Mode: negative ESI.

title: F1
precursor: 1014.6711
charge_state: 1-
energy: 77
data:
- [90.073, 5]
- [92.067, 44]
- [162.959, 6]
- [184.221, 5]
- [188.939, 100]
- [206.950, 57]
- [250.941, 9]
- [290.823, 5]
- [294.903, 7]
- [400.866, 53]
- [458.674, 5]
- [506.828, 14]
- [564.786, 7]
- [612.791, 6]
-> Unknown. It comes off at 13.9 min.

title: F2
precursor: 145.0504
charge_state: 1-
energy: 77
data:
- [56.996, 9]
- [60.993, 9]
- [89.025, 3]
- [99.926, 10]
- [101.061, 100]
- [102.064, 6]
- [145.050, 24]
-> Peaks explained: 101.061 C5H9O2-, 60.993 CHO3-. Ion formula C6H9O4-; adduct and structure open. Estimated probability 1.00. It comes off at 17.8 min.

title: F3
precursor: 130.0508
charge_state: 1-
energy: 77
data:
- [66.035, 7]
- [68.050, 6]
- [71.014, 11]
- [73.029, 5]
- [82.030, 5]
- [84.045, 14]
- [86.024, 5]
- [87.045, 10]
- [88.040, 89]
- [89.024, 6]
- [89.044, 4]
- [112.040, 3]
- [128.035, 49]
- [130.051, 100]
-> Fragment formulas: 88.040 C3H6NO2-, 84.045 C4H6NO-, 71.014 C3H3O2-. Ion formula C5H8NO3-; adduct and structure open. Class: Carboxylic acids and derivatives. Estimated probability 1.00. It comes off at 14.2 min.

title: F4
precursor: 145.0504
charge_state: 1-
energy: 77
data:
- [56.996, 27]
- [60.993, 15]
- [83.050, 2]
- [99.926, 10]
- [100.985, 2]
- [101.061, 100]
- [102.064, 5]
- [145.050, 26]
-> Peaks explained: 101.061 C5H9O2-, 60.993 CHO3-. Ion formula C6H9O4-; adduct and structure open. Estimated probability 1.00. It comes off at 17.4 min.

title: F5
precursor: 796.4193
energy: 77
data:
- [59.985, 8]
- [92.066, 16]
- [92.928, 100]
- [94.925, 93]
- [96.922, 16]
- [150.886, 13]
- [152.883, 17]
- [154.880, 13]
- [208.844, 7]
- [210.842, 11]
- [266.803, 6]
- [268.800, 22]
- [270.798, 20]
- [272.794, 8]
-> Unassigned. It comes off at 15.5 min.

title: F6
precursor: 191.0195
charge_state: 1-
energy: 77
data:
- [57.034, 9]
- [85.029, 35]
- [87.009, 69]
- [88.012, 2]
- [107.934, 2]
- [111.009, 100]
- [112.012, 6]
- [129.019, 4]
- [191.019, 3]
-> Assigned ions: 111.009 C5H3O3-, 87.009 C3H3O3-. [M-H]- of Citric acid (C6H8O7); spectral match. O=C(O)CC(O)(CC(=O)O)C(=O)O. Compound class: Organic acids and derivatives > Carboxylic acids and derivatives. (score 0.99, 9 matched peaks). It comes off at 20.2 min.

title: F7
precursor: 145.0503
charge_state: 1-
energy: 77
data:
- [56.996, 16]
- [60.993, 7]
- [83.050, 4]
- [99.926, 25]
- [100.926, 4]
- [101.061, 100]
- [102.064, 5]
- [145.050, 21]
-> Fragments: 101.061 C5H9O2-, 83.050 C5H7O-, 60.993 CHO3-. Ion formula C6H9O4-; adduct and structure open. Estimated probability 1.00. It comes off at 20.5 min.

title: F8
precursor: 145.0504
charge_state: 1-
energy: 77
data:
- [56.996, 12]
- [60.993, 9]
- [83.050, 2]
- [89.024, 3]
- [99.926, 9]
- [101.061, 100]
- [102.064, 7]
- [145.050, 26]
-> Assigned ions: 101.061 C5H9O2-, 60.993 CHO3-. Ion formula C6H9O4-; adduct and structure open. Estimated probability 1.00. It comes off at 18.2 min.

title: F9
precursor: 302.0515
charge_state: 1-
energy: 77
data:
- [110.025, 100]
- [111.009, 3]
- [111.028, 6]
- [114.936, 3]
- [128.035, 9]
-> Main product ions: 128.035 C5H6NO3-, 110.025 C5H4NO2-. Likely formula C11H13NO9 ([M-H]-, ion C11H12NO9-). Class: Carboxylic acids and derivatives. Estimated probability 0.95. It comes off at 20.2 min.
Chance of each structure for C11H13NO9 [M-H]-: 0.12 O=C(O)CCC(C(=O)O)N1C(=O)CC(O)(CC(=O)O)C1=O; 0.11 O=C(O)C=C(CC(=O)NC(CCC(=O)O)C(=O)O)C(=O)O (in silico); 0.77 something else

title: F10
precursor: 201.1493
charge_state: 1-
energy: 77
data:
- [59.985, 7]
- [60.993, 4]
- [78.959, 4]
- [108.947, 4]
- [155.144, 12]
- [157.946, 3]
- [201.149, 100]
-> Peaks explained: 155.144 C10H19O-, 60.993 CHO3-. Ion formula C11H21O3-; adduct and structure open. Estimated probability 0.96. It comes off at 19.9 min.

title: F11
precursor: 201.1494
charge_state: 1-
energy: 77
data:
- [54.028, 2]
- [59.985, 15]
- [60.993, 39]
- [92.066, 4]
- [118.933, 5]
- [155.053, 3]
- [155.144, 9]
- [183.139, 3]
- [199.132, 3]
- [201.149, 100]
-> Main product ions: 183.139 C11H19O2-, 155.144 C10H19O-, 60.993 CHO3-. Ion formula C11H21O3-; adduct and structure open. Estimated probability 1.00. It comes off at 19.1 min.

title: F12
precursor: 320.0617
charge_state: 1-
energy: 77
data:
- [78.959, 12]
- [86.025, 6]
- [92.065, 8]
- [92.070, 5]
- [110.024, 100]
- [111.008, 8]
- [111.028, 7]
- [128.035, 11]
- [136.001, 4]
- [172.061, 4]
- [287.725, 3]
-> Assigned ions: 172.061 C7H10NO4-, 128.035 C5H6NO3-, 111.008 C5H3O3-, 110.024 C5H4NO2-, 86.025 C3H4NO2-. Likely formula C11H15NO10 ([M-H]-, ion C11H14NO10-). Class: Carboxylic acids and derivatives. Estimated probability 0.95. It comes off at 20.4 min.
Chance of each structure for C11H15NO10 [M-H]-: 0.47 O=C(O)CCC(NC(=O)CC(O)(CC(=O)O)C(=O)O)C(=O)O; 0.30 O=C(O)CCC(NC(=O)C(O)(CC(=O)O)CC(=O)O)C(=O)O; 0.23 something else

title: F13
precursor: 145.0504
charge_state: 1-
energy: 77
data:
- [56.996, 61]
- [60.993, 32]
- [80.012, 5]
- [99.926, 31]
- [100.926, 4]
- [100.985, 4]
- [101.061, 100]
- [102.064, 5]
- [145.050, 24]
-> Fragment formulas: 101.061 C5H9O2-, 60.993 CHO3-. Ion formula C6H9O4-; adduct and structure open. Estimated probability 1.00. It comes off at 17.0 min.

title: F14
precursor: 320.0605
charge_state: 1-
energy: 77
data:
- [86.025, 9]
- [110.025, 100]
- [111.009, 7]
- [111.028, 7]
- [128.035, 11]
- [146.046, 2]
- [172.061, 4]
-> Fragment formulas: 128.035 C5H6NO3-, 111.009 C5H3O3-, 110.025 C5H4NO2-, 86.025 C3H4NO2-. Likely formula C11H15NO10 ([M-H]-, ion C11H14NO10-). Class: Carboxylic acids and derivatives. Estimated probability 0.98. It comes off at 20.2 min.
Chance of each structure for C11H15NO10 [M-H]-: 0.47 O=C(O)CCC(NC(=O)CC(O)(CC(=O)O)C(=O)O)C(=O)O; 0.30 O=C(O)CCC(NC(=O)C(O)(CC(=O)O)CC(=O)O)C(=O)O; 0.23 something else

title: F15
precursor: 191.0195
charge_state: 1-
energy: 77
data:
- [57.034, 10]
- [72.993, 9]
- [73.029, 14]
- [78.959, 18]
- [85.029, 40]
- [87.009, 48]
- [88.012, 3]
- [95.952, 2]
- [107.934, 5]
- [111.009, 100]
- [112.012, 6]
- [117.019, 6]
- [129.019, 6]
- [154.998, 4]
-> Peaks explained: 111.009 C5H3O3-, 87.009 C3H3O3-. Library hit: Citric acid; C6H8O7; [M-H]-; O=C(O)CC(O)(CC(=O)O)C(=O)O. Class: Organic acids and derivatives / Carboxylic acids and derivatives. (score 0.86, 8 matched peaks). It comes off at 19.4 min.

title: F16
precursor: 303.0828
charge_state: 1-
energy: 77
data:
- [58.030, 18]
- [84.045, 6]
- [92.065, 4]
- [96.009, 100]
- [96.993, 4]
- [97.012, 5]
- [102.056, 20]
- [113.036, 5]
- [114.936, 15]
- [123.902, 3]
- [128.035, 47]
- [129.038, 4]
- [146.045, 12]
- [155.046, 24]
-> Main product ions: 155.046 C6H7N2O3-, 128.035 C5H6NO3-, 96.009 C4H2NO2-. Tentative: spaglumic acid (C11H16N2O8, [M-H]-), C(=O)(O)C(CCC(=O)O)NC(=O)C(CC(=O)O)NC(C)=O, or a close isomer. (Carboxylic acids and derivatives). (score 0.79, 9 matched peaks). It comes off at 17.3 min.

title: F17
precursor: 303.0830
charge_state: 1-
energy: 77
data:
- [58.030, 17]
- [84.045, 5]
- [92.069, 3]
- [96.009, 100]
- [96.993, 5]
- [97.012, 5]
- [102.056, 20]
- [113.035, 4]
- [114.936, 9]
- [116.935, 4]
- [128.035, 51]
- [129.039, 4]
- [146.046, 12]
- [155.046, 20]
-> Peaks explained: 128.035 C5H6NO3-, 96.009 C4H2NO2-. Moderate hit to spaglumic acid, CC(=O)NC(CC(=O)O)C(=O)NC(CCC(=O)O)C(=O)O; C11H16N2O8 as [M-H]-. The formula is firmer than the structure. Belongs to Organic acids and derivatives > Carboxylic acids and derivatives. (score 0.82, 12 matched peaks). It comes off at 17.1 min.

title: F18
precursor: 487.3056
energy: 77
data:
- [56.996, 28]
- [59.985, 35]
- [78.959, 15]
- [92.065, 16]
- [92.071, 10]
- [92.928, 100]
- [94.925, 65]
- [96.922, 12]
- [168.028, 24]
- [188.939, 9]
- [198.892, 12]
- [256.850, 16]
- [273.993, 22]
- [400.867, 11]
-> No confident match or formula. It comes off at 15.2 min.

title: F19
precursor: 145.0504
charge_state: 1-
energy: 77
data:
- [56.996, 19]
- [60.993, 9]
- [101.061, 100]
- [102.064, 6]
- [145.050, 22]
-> Ion formula C6H9O4-; adduct and structure open. Estimated probability 1.00. It comes off at 15.6 min.

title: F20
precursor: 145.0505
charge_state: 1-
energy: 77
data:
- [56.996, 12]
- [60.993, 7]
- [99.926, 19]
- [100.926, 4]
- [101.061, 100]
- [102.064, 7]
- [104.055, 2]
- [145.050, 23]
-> Fragment formulas: 101.061 C5H9O2-, 60.993 CHO3-. Ion formula C6H9O4-; adduct and structure open. Estimated probability 1.00. It comes off at 19.3 min.

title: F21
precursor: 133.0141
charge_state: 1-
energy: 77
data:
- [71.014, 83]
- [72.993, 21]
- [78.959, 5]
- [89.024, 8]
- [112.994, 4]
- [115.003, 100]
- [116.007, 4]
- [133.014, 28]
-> Peaks explained: 115.003 C4H3O4-, 89.024 C3H5O3-, 72.993 C2HO3-, 71.014 C3H3O2-. Ion formula C4H5O5-; adduct and structure open. Class: Hydroxy acids and derivatives. Estimated probability 1.00. It comes off at 17.3 min.

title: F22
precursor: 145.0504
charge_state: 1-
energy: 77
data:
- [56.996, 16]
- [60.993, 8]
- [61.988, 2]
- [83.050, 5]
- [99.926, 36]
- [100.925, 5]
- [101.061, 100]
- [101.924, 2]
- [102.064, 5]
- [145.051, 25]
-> Fragments: 101.061 C5H9O2-, 83.050 C5H7O-, 60.993 CHO3-. Ion formula C6H9O4-; adduct and structure open. Estimated probability 1.00. It comes off at 20.1 min.

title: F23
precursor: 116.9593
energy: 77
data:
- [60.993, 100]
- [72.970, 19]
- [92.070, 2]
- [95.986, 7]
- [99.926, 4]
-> No confident match or formula. It comes off at 19.3 min.

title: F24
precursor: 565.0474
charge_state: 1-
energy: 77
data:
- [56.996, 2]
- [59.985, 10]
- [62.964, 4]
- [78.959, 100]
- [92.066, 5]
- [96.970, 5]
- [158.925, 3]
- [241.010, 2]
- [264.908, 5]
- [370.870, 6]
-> Peaks explained: 96.970 H2O4P-, 78.959 O3P-. Neutral formula C15H24N2O17P2 ([M-H]-); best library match Uridine diphosphate glucose, SMILES O=c1ccn(C2OC(COP(=O)(O)OP(=O)(O)OC3OC(CO)C(O)C(O)C3O)C(O)C2O)c(=O)[nH]1. Isomers are not excluded. (Nucleosides, nucleotides, and analogues > Pyrimidine nucleotides). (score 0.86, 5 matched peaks). It comes off at 16.5 min.

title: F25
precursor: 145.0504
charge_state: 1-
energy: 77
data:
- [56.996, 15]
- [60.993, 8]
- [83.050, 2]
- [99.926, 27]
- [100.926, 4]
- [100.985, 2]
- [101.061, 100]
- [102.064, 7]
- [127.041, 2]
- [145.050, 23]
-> Peaks explained: 101.061 C5H9O2-, 60.993 CHO3-. Ion formula C6H9O4-; adduct and structure open. Estimated probability 1.00. It comes off at 19.7 min.

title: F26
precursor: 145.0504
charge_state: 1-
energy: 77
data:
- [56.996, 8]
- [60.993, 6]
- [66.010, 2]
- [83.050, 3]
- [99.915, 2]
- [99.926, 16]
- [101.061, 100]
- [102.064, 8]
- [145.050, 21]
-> Peaks explained: 101.061 C5H9O2-, 60.993 CHO3-. Ion formula C6H9O4-; adduct and structure open. Estimated probability 1.00. It comes off at 19.0 min.

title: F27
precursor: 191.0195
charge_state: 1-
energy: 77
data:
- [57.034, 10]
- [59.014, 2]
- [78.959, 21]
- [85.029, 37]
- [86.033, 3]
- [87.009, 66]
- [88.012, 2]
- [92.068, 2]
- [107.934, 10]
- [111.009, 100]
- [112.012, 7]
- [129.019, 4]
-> Fragment formulas: 111.009 C5H3O3-, 87.009 C3H3O3-, 85.029 C4H5O2-. Level 2: Citric acid | C6H8O7 | [M-H]- | O=C(O)CC(O)(CC(=O)O)C(=O)O. Belongs to Organic acids and derivatives / Carboxylic acids and derivatives. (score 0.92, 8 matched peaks). It comes off at 19.8 min.

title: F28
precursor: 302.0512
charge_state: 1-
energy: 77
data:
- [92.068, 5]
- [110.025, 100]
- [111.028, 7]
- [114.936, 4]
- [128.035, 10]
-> Fragments: 128.035 C5H6NO3-, 110.025 C5H4NO2-. Likely formula C11H13NO9 ([M-H]-, ion C11H12NO9-). Class: Carboxylic acids and derivatives. Estimated probability 0.94. It comes off at 20.2 min.
Chance of each structure for C11H13NO9 [M-H]-: 0.12 O=C(O)CCC(C(=O)O)N1C(=O)CC(O)(CC(=O)O)C1=O; 0.11 O=C(O)C=C(CC(=O)NC(CCC(=O)O)C(=O)O)C(=O)O (in silico); 0.77 something else

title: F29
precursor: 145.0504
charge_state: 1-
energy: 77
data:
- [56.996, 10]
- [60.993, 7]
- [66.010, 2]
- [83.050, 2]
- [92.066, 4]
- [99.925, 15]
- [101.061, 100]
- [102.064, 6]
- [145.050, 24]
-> Ion formula C6H9O4-; adduct and structure open. Estimated probability 1.00. It comes off at 18.6 min.

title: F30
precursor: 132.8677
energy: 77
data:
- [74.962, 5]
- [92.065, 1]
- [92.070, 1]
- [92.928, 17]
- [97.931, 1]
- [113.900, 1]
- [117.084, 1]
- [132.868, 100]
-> No annotation. It comes off at 14.7 min.

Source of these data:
Acquired on: Thermo Q Exactive Orbitrap
Sample metadata: method: MS/MS negative mode; run type: pooled QC; chromatography: HILIC; SeQuant ZIC-pHILIC (150 x 4.2 mm, 5 um); material: Cultured cells
Dataset: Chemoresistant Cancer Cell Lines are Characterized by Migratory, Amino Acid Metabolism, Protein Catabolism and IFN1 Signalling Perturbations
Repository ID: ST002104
